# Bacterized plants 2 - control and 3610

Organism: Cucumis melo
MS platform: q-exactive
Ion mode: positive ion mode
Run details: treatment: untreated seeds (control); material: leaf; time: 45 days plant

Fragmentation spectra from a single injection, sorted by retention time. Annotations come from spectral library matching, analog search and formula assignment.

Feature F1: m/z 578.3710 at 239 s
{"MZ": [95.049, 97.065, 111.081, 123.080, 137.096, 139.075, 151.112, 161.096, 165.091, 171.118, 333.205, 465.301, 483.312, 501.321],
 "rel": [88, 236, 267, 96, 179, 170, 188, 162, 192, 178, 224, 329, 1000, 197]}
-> [M+NH4]+ of C32H48O8. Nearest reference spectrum Cucurbitacin q1, CC(=O)OC(C)(C)C=CC(=O)C(C)(O)C1C(O)CC2(C)C3CC=C4C(CC(O)C(O)C4(C)C)C3(C)C(=O)CC12C; the fit is partial, so an isomer is as likely.
Annotated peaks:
- 501.321 = C30H45O6+
- 483.312 = C30H43O5+
- 465.301 = C30H41O4+
- 333.205 = C20H29O4+
- 171.118 = C13H15+
- 161.096 = C11H13O+
- 151.112 = C10H15O+
- 139.075 = C8H11O2+
- 137.096 = C9H13O+
- 123.080 = C8H11O+
- 111.081 = C7H11O+
- 97.065 = C6H9O+
- 95.049 = C6H7O+

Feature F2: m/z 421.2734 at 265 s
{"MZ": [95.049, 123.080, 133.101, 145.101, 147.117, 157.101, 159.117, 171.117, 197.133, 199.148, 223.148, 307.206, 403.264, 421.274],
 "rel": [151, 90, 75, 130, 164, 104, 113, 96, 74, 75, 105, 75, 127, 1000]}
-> Composition C28H37O3+; not identified further. (p = 0.99).
Annotated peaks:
- 421.274 = precursor
- 403.264 = C28H35O2+
- 307.206 = C22H27O+
- 223.148 = C17H19+
- 199.148 = C15H19+
- 197.133 = C15H17+
- 171.117 = C13H15+
- 159.117 = C12H15+
- 157.101 = C12H13+
- 147.117 = C11H15+
- 145.101 = C11H13+
- 133.101 = C10H13+
- 123.080 = C8H11O+
- 95.049 = C6H7O+

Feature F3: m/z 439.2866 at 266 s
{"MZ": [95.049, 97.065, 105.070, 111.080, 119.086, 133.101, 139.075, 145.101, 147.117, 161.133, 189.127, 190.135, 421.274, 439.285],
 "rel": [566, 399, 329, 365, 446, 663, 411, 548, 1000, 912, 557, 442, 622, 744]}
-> Composition C28H39O4+; not identified further. Class: Steroids and steroid derivatives. (p = 0.98).
Annotated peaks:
- 439.285 = precursor
- 421.274 = C28H37O3+
- 190.135 = C13H18O+•
- 189.127 = C13H17O+
- 161.133 = C12H17+
- 147.117 = C11H15+
- 145.101 = C11H13+
- 139.075 = C8H11O2+
- 133.101 = C10H13+
- 119.086 = C9H11+
- 111.080 = C7H11O+
- 105.070 = C8H9+
- 97.065 = C6H9O+
- 95.049 = C6H7O+

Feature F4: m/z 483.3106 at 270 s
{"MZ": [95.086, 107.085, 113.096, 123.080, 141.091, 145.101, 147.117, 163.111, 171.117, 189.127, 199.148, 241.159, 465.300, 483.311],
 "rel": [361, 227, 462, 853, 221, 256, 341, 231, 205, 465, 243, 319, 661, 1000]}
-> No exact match. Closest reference: Cucurbitacin D, CC(C)(O)C=CC(=O)C(C)(O)C1C(O)CC2(C)C3CC=C4C(CC(O)C(=O)C4(C)C)C3(C)C(=O)CC12C ([M+H-2H2O]+ 481.2949), shifted by +2.0157 (+H2). Ion formula C30H43O5+. The scaffold is a hypothesis.
Annotated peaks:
- 483.311 = precursor
- 465.300 = C30H41O4+
- 241.159 = C17H21O+
- 199.148 = C15H19+
- 189.127 = C13H17O+
- 171.117 = C13H15+
- 163.111 = C11H15O+
- 147.117 = C11H15+
- 145.101 = C11H13+
- 141.091 = C8H13O2+
- 123.080 = C8H11O+
- 113.096 = C7H13O+
- 107.085 = C8H11+
- 95.086 = C7H11+

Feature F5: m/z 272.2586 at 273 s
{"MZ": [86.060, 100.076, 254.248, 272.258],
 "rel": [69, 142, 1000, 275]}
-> C16H34NO2+; most likely C16H33NO2 as [M+H]+. No structure assigned. (p = 0.81).
Candidates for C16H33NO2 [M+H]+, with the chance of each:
- CCCCCCCCCCCCN1CCOC(O)C1 (in silico), p=0.11
- not listed, p=0.89
Annotated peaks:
- 272.258 = precursor
- 254.248 = C16H32NO+
- 100.076 = C5H10NO+
- 86.060 = C4H8NO+

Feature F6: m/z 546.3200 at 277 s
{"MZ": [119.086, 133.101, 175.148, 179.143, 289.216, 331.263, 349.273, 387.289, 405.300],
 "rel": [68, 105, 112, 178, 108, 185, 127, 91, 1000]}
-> Composition C27H49NO8P+; not identified further. Class: Glycerophospholipids. (p = 0.99).
Annotated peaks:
- 405.300 = C25H41O4+
- 387.289 = C25H39O3+
- 349.273 = C22H37O3+
- 331.263 = C22H35O2+
- 289.216 = C19H29O2+
- 179.143 = C12H19O+
- 175.148 = C13H19+
- 133.101 = C10H13+
- 119.086 = C9H11+

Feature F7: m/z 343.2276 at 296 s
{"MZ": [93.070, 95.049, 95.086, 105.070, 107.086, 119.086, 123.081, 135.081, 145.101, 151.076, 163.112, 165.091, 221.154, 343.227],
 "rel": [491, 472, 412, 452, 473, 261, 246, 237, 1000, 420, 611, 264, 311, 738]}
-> Composition C22H31O3+; not identified further. (p = 1.00).
Annotated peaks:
- 343.227 = precursor
- 221.154 = C14H21O2+
- 165.091 = C10H13O2+
- 163.112 = C11H15O+
- 151.076 = C9H11O2+
- 145.101 = C11H13+
- 135.081 = C9H11O+
- 123.081 = C8H11O+
- 119.086 = C9H11+
- 107.086 = C8H11+
- 105.070 = C8H9+
- 95.086 = C7H11+
- 95.049 = C6H7O+
- 93.070 = C7H9+

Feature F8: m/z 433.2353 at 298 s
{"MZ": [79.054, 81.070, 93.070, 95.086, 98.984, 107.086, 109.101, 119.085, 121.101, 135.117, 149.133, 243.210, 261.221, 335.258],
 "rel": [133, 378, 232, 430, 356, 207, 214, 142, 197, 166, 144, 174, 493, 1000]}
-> C21H38O7P+; most likely C21H37O7P as [M+H]+. No structure assigned. Class: Glycerophospholipids. (p = 0.91).
Annotated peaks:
- 335.258 = C21H35O3+
- 261.221 = C18H29O+
- 243.210 = C18H27+
- 149.133 = C11H17+
- 135.117 = C10H15+
- 121.101 = C9H13+
- 119.085 = C9H11+
- 109.101 = C8H13+
- 107.086 = C8H11+
- 98.984 = H4O4P+
- 95.086 = C7H11+
- 93.070 = C7H9+
- 81.070 = C6H9+
- 79.054 = C6H7+

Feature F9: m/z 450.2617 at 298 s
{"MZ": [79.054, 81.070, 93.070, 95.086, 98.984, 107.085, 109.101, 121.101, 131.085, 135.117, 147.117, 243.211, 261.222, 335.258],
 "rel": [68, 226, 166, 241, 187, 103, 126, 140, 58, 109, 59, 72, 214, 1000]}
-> Composition C21H41NO7P+; not identified further. Class: Glycerophospholipids. (p = 0.99).
Annotated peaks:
- 261.222 = C18H29O+
- 243.211 = C18H27+
- 147.117 = C11H15+
- 135.117 = C10H15+
- 131.085 = C10H11+
- 121.101 = C9H13+
- 109.101 = C8H13+
- 107.085 = C8H11+
- 98.984 = H4O4P+
- 95.086 = C7H11+
- 93.070 = C7H9+
- 81.070 = C6H9+
- 79.054 = C6H7+

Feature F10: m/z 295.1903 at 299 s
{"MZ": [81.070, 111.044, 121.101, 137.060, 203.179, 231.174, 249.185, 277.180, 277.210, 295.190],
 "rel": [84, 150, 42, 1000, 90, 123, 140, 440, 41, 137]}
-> Composition C17H27O4+; not identified further. (p = 0.99).
Annotated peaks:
- 295.190 = precursor
- 277.180 = C17H25O3+
- 249.185 = C16H25O2+
- 231.174 = C16H23O+
- 203.179 = C15H23+
- 137.060 = C8H9O2+
- 121.101 = C9H13+
- 111.044 = C6H7O2+
- 81.070 = C6H9+

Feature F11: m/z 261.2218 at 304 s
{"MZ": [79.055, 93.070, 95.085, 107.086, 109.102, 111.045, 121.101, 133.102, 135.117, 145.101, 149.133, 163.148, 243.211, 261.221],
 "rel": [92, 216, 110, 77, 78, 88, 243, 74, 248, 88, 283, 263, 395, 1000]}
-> Composition C18H29O+; not identified further. (p = 1.00).
Annotated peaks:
- 261.221 = precursor
- 243.211 = C18H27+
- 163.148 = C12H19+
- 149.133 = C11H17+
- 145.101 = C11H13+
- 135.117 = C10H15+
- 133.102 = C10H13+
- 121.101 = C9H13+
- 109.102 = C8H13+
- 107.086 = C8H11+
- 95.085 = C7H11+
- 93.070 = C7H9+
- 79.055 = C6H7+

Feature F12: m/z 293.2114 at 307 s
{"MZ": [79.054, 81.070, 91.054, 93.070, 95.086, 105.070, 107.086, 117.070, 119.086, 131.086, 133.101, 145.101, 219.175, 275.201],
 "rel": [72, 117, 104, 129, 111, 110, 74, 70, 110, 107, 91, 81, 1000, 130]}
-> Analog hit: Walleminone | C=C1CC(O)C(O)C(C)C(=O)CC2C1CC2(C)C | [M+H-H2O]+ | delta +58.0419 | +C3H6O. That gives C18H29O3+. The scaffold is a hypothesis.
Annotated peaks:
- 275.201 = C18H27O2+
- 219.175 = C15H23O+
- 145.101 = C11H13+
- 133.101 = C10H13+
- 131.086 = C10H11+
- 119.086 = C9H11+
- 117.070 = C9H9+
- 107.086 = C8H11+
- 105.070 = C8H9+
- 95.086 = C7H11+
- 93.070 = C7H9+
- 91.054 = C7H7+
- 81.070 = C6H9+
- 79.054 = C6H7+

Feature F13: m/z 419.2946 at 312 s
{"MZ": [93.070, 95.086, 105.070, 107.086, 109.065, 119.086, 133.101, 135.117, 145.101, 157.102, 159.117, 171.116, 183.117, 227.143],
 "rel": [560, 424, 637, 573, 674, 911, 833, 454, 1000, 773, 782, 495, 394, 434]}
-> Tentative composition C29H39O2+. (p = 0.64).
Annotated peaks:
- 227.143 = C16H19O+
- 183.117 = C14H15+
- 171.116 = C13H15+
- 159.117 = C12H15+
- 157.102 = C12H13+
- 145.101 = C11H13+
- 135.117 = C10H15+
- 133.101 = C10H13+
- 119.086 = C9H11+
- 109.065 = C7H9O+
- 107.086 = C8H11+
- 105.070 = C8H9+
- 95.086 = C7H11+
- 93.070 = C7H9+

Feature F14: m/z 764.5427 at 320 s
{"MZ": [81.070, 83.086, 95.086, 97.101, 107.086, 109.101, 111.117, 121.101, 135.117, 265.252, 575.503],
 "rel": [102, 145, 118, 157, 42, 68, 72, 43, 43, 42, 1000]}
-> Level 3: PG 34:2 | C40H75O10P | [M+NH4]+. Only the total of carbons and double bonds is known.
Annotated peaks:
- 575.503 = C37H67O4+
- 265.252 = C18H33O+
- 135.117 = C10H15+
- 121.101 = C9H13+
- 111.117 = C8H15+
- 109.101 = C8H13+
- 107.086 = C8H11+
- 97.101 = C7H13+
- 95.086 = C7H11+
- 83.086 = C6H11+
- 81.070 = C6H9+

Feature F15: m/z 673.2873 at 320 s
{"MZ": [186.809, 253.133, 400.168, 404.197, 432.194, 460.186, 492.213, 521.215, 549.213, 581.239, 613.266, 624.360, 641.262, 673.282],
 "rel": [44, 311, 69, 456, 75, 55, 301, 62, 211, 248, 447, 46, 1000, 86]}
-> C36H41N4O9+; most likely C36H40N4O9 as [M+H]+. No structure assigned. Class: Tetrapyrroles and derivatives. (p = 0.97).
Annotated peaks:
- 673.282 = precursor
- 641.262 = C35H37N4O8+
- 613.266 = C34H37N4O7+
- 581.239 = C33H33N4O6+
- 549.213 = C31H33O9+
- 492.213 = C27H30N3O6+
- 460.186 = C26H26N3O5+
- 404.197 = C24H26N3O3+
- 253.133 = C16H17N2O+

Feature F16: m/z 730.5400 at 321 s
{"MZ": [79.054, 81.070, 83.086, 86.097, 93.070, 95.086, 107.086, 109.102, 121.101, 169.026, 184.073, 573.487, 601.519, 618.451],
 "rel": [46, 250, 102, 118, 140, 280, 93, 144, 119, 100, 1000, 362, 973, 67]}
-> Composition C40H77NO8P+; not identified further. Class: Glycerophospholipids. (p = 0.95).
Annotated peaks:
- 618.451 = C33H65NO7P+
- 601.519 = C39H69O4+
- 573.487 = C37H65O4+
- 184.073 = C5H15NO4P+
- 169.026 = C4H10O5P+
- 121.101 = C9H13+
- 109.102 = C8H13+
- 107.086 = C8H11+
- 95.086 = C7H11+
- 93.070 = C7H9+
- 86.097 = C5H12N+
- 83.086 = C6H11+
- 81.070 = C6H9+
- 79.054 = C6H7+

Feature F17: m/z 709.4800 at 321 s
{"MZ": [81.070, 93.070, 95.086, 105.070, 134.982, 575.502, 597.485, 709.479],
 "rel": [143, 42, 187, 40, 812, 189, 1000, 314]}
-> C38H71NaO8P+; most likely C38H71O8P as [M+Na]+. No structure assigned. Class: Glycerophospholipids. (p = 0.98).
Candidates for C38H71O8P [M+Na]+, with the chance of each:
- CCCCCC=CCC=CCCCCCCCC(=O)OC(COC(=O)CCCCCCCCCCCCCCC)COP(=O)(O)OC, p=0.30
- CCCCCC=CCC=CCCCCCCCC(=O)OCC(COP(=O)(O)OC)OC(=O)CCCCCCCCCCCCCCC (in silico), p=0.05
- CCCCCCC=CCC=CCCCCCCCC(=O)OC(COC(=O)CCCCCCCCCCCCCC)COP(=O)(O)OC, p=0.04
- CCCCCC=CCC=CCCCCCCCCCC(=O)OC(COC(=O)CCCCCCCCCCCCC)COP(=O)(O)OC, p=0.03
- not listed, p=0.58
Annotated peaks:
- 709.479 = precursor
- 134.982 = CH5NaO4P+
- 105.070 = C8H9+
- 95.086 = C7H11+
- 93.070 = C7H9+
- 81.070 = C6H9+

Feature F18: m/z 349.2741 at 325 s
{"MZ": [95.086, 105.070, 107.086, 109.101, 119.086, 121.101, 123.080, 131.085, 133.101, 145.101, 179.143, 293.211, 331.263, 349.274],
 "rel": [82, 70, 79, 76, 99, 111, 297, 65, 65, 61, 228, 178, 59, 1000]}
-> C22H37O3+; most likely C22H36O3 as [M+H]+. No structure assigned. (p = 0.84).
Annotated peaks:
- 349.274 = precursor
- 331.263 = C22H35O2+
- 293.211 = C18H29O3+
- 179.143 = C12H19O+
- 145.101 = C11H13+
- 133.101 = C10H13+
- 131.085 = C10H11+
- 123.080 = C8H11O+
- 121.101 = C9H13+
- 119.086 = C9H11+
- 109.101 = C8H13+
- 107.086 = C8H11+
- 105.070 = C8H9+
- 95.086 = C7H11+

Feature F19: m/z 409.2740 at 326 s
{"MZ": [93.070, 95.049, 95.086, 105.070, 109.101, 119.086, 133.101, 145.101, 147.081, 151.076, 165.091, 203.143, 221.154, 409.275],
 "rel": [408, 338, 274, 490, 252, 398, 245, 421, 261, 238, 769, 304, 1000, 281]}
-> Composition C27H37O3+; not identified further. (p = 0.99).
Annotated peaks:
- 409.275 = precursor
- 221.154 = C14H21O2+
- 203.143 = C14H19O+
- 165.091 = C10H13O2+
- 151.076 = C9H11O2+
- 147.081 = C10H11O+
- 145.101 = C11H13+
- 133.101 = C10H13+
- 119.086 = C9H11+
- 109.101 = C8H13+
- 105.070 = C8H9+
- 95.086 = C7H11+
- 95.049 = C6H7O+
- 93.070 = C7H9+

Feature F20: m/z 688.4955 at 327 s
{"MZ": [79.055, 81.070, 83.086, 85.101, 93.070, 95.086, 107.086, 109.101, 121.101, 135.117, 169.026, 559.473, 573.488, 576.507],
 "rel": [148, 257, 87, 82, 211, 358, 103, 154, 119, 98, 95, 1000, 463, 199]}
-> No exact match. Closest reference: PE 33:3 ([M+H]+ 700.4912), shifted by -12.0000 (-C). So [M+H]+ of C37H70NO8P. The link is tentative.
Annotated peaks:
- 559.473 = C36H63O4+
- 135.117 = C10H15+
- 121.101 = C9H13+
- 109.101 = C8H13+
- 107.086 = C8H11+
- 95.086 = C7H11+
- 93.070 = C7H9+
- 85.101 = C6H13+
- 83.086 = C6H11+
- 81.070 = C6H9+
- 79.055 = C6H7+

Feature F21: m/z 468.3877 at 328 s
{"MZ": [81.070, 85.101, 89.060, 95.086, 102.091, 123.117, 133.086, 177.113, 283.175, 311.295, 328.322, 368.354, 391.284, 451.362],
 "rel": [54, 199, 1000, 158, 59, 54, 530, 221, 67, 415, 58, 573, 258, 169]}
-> Composition C24H54NO7+; not identified further. Class: Organooxygen compounds. (p = 0.98).
Annotated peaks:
- 451.362 = C24H51O7+
- 368.354 = C23H46NO2+
- 283.175 = C12H27O7+
- 123.117 = C9H15+
- 95.086 = C7H11+
- 85.101 = C6H13+
- 81.070 = C6H9+

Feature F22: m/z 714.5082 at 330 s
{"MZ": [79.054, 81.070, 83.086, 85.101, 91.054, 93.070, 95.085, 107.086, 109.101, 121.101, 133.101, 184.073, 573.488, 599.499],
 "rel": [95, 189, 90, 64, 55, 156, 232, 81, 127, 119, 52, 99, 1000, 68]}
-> Composition C39H73NO8P+; not identified further. Class: Glycerophospholipids. (p = 1.00).
Annotated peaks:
- 573.488 = C37H65O4+
- 184.073 = C5H15NO4P+
- 133.101 = C10H13+
- 121.101 = C9H13+
- 109.101 = C8H13+
- 107.086 = C8H11+
- 95.085 = C7H11+
- 93.070 = C7H9+
- 91.054 = C7H7+
- 85.101 = C6H13+
- 83.086 = C6H11+
- 81.070 = C6H9+
- 79.054 = C6H7+

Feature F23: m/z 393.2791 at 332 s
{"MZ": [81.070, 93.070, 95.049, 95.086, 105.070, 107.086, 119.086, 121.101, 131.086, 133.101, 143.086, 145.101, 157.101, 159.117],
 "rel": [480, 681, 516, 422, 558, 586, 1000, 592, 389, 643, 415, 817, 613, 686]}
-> C27H37O2+; most likely C27H36O2 as [M+H]+. No structure assigned. (p = 0.75).
Candidates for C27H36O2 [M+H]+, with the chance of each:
- 3-hydroxy-10'-apo-alpha-carotenal, CC(C=CC=O)=CC=CC=C(C)C=CC=C(C)C=CC1C(C)=CC(O)CC1(C)C, p=0.37
- not listed, p=0.63
Annotated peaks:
- 159.117 = C12H15+
- 157.101 = C12H13+
- 145.101 = C11H13+
- 143.086 = C11H11+
- 133.101 = C10H13+
- 131.086 = C10H11+
- 121.101 = C9H13+
- 119.086 = C9H11+
- 107.086 = C8H11+
- 105.070 = C8H9+
- 95.086 = C7H11+
- 95.049 = C6H7O+
- 93.070 = C7H9+
- 81.070 = C6H9+

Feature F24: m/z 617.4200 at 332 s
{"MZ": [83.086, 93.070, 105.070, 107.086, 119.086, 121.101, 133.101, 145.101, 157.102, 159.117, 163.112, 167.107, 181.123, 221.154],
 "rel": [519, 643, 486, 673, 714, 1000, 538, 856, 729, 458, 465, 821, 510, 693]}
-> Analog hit: Antheraxanthin | CC(C=CC=C(C)C=CC1=C(C)CC(O)CC1(C)C)=CC=CC=C(C)C=CC=C(C)C=CC12OC1(C)CC(O)CC2(C)C | [M+H]+ | delta +31.9898 | +O2. Likely C40H56O5, observed as [M+H]+. Treat the relationship as a lead only.
Annotated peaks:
- 221.154 = C14H21O2+
- 167.107 = C10H15O2+
- 163.112 = C11H15O+
- 159.117 = C12H15+
- 157.102 = C12H13+
- 145.101 = C11H13+
- 133.101 = C10H13+
- 121.101 = C9H13+
- 119.086 = C9H11+
- 107.086 = C8H11+
- 105.070 = C8H9+
- 93.070 = C7H9+

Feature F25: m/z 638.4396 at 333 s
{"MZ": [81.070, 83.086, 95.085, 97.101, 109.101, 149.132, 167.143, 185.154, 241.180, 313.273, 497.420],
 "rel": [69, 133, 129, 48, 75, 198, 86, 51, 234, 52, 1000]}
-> Composition C32H65NO9P+; not identified further. Class: Glycerophospholipids. (p = 1.00).
Annotated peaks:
- 497.420 = C30H57O5+
- 313.273 = C19H37O3+
- 241.180 = C14H25O3+
- 185.154 = C11H21O2+
- 167.143 = C11H19O+
- 149.132 = C11H17+
- 109.101 = C8H13+
- 97.101 = C7H13+
- 95.085 = C7H11+
- 83.086 = C6H11+
- 81.070 = C6H9+

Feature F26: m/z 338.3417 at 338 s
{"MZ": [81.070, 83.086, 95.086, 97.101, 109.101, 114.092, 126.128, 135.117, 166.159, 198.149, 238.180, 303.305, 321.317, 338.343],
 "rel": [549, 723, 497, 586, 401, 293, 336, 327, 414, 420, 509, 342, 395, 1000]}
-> C22H44NO+; most likely C22H43NO as [M+H]+. No structure assigned. (p = 0.85).
Annotated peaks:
- 338.343 = precursor
- 321.317 = C22H41O+
- 303.305 = C22H39+
- 166.159 = C11H20N+
- 135.117 = C10H15+
- 126.128 = C8H16N+
- 114.092 = C6H12NO+
- 109.101 = C8H13+
- 97.101 = C7H13+
- 95.086 = C7H11+
- 83.086 = C6H11+
- 81.070 = C6H9+

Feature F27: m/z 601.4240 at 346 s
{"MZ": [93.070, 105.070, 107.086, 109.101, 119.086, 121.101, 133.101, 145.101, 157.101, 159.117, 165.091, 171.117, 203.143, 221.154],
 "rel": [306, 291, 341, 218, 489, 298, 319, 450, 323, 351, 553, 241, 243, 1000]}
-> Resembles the [M+H]+ spectrum of Antheraxanthin (CC(C=CC=C(C)C=CC1=C(C)CC(O)CC1(C)C)=CC=CC=C(C)C=CC=C(C)C=CC12OC1(C)CC(O)CC2(C)C, m/z 585.4302); the precursor differs by +O. That gives C40H56O4 ([M+H]+). The formula is firmer than the structure.
Annotated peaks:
- 221.154 = C14H21O2+
- 203.143 = C14H19O+
- 171.117 = C13H15+
- 165.091 = C10H13O2+
- 159.117 = C12H15+
- 157.101 = C12H13+
- 145.101 = C11H13+
- 133.101 = C10H13+
- 121.101 = C9H13+
- 119.086 = C9H11+
- 109.101 = C8H13+
- 107.086 = C8H11+
- 105.070 = C8H9+
- 93.070 = C7H9+

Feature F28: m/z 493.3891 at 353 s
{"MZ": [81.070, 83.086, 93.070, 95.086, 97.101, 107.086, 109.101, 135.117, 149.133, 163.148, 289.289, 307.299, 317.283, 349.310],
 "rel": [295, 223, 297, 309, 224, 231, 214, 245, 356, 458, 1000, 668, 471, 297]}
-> Tentative composition C30H53O5+. (p = 0.85).
Annotated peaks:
- 349.310 = C23H41O2+
- 317.283 = C22H37O+
- 307.299 = C21H39O+
- 289.289 = C21H37+
- 163.148 = C12H19+
- 149.133 = C11H17+
- 135.117 = C10H15+
- 109.101 = C8H13+
- 107.086 = C8H11+
- 97.101 = C7H13+
- 95.086 = C7H11+
- 93.070 = C7H9+
- 83.086 = C6H11+
- 81.070 = C6H9+

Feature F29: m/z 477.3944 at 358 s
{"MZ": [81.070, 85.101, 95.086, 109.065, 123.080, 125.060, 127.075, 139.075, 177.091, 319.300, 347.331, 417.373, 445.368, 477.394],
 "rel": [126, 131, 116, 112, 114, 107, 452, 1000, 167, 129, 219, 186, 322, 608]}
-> Composition C30H53O4+; not identified further. (p = 0.99).
Annotated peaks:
- 477.394 = precursor
- 445.368 = C29H49O3+
- 417.373 = C28H49O2+
- 347.331 = C24H43O+
- 319.300 = C22H39O+
- 177.091 = C11H13O2+
- 139.075 = C8H11O2+
- 127.075 = C7H11O2+
- 125.060 = C7H9O2+
- 123.080 = C8H11O+
- 109.065 = C7H9O+
- 95.086 = C7H11+
- 85.101 = C6H13+
- 81.070 = C6H9+

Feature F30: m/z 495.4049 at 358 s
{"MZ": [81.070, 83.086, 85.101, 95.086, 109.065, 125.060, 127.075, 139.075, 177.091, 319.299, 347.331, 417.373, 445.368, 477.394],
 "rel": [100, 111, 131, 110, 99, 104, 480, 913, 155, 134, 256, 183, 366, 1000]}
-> Composition C30H55O5+; not identified further. (p = 0.99).
Annotated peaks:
- 477.394 = C30H53O4+
- 445.368 = C29H49O3+
- 417.373 = C28H49O2+
- 347.331 = C24H43O+
- 319.299 = C22H39O+
- 177.091 = C11H13O2+
- 139.075 = C8H11O2+
- 127.075 = C7H11O2+
- 125.060 = C7H9O2+
- 109.065 = C7H9O+
- 95.086 = C7H11+
- 85.101 = C6H13+
- 83.086 = C6H11+
- 81.070 = C6H9+

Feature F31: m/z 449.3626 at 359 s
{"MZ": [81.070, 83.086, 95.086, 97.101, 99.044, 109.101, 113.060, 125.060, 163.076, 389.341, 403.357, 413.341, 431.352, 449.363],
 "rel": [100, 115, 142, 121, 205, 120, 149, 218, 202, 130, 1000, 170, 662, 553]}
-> Composition C28H49O4+; not identified further. (p = 0.94).
Annotated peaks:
- 449.363 = precursor
- 431.352 = C28H47O3+
- 413.341 = C28H45O2+
- 403.357 = C27H47O2+
- 389.341 = C26H45O2+
- 163.076 = C10H11O2+
- 125.060 = C7H9O2+
- 113.060 = C6H9O2+
- 109.101 = C8H13+
- 99.044 = C5H7O2+
- 97.101 = C7H13+
- 95.086 = C7H11+
- 83.086 = C6H11+
- 81.070 = C6H9+

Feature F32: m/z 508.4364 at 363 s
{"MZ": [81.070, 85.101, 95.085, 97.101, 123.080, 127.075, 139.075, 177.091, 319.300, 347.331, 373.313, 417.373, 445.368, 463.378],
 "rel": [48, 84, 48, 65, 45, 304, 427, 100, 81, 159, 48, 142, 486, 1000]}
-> Tentative composition C31H58NO4+. (p = 0.83).
Annotated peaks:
- 463.378 = C29H51O4+
- 445.368 = C29H49O3+
- 417.373 = C28H49O2+
- 347.331 = C24H43O+
- 319.300 = C22H39O+
- 177.091 = C11H13O2+
- 139.075 = C8H11O2+
- 127.075 = C7H11O2+
- 123.080 = C8H11O+
- 97.101 = C7H13+
- 95.085 = C7H11+
- 85.101 = C6H13+
- 81.070 = C6H9+

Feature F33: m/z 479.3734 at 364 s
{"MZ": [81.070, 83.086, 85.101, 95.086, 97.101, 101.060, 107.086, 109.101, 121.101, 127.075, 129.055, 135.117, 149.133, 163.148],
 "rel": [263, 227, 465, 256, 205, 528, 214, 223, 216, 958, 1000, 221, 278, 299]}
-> Tentative composition C29H51O5+. (p = 0.77).
Annotated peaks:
- 163.148 = C12H19+
- 149.133 = C11H17+
- 135.117 = C10H15+
- 129.055 = C6H9O3+
- 127.075 = C7H11O2+
- 121.101 = C9H13+
- 109.101 = C8H13+
- 107.086 = C8H11+
- 101.060 = C5H9O2+
- 97.101 = C7H13+
- 95.086 = C7H11+
- 85.101 = C6H13+
- 83.086 = C6H11+
- 81.070 = C6H9+
